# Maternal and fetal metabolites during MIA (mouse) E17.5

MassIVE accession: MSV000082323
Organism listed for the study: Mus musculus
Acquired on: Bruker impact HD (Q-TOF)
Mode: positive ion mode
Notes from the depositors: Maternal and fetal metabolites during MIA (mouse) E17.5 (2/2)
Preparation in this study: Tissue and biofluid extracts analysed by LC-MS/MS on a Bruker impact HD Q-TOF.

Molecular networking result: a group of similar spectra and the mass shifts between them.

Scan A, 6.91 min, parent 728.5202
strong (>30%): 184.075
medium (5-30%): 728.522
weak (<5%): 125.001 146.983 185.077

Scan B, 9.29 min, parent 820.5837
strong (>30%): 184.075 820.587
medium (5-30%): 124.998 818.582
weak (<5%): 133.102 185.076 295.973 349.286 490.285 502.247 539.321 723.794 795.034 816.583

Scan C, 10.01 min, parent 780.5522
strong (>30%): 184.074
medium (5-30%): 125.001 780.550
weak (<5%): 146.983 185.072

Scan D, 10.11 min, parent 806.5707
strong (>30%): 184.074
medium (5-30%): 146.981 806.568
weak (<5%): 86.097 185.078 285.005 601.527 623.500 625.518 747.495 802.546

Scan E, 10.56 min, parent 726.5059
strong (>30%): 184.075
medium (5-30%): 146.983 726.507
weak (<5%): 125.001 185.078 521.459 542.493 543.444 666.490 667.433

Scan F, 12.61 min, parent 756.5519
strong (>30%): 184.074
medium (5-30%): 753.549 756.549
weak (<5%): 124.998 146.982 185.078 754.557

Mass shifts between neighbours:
C - A: 52.032 (+C4H4)
A - E: 2.014 (+H2)
F - A: 28.032 (+C2H4)
D - A: 78.050 (+C6H6)
B - F: 64.032 (+C5H4)

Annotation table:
A: Lipid PC 32:3 (C40H74NO8P, [M+H]+); chains and positions are not fixed. Confidence 0.97.
C: Likely formula C44H78NO8P ([M+H]+, ion C44H79NO8P+).
E: Likely formula C40H72NO8P ([M+H]+, ion C40H73NO8P+).
F: Likely formula C42H78NO8P ([M+H]+, ion C42H79NO8P+). Confidence 0.97.
D: Likely formula C46H80NO8P ([M+H]+, ion C46H81NO8P+).
B: Composition C47H83NO8P+; not identified further. Confidence 0.97.
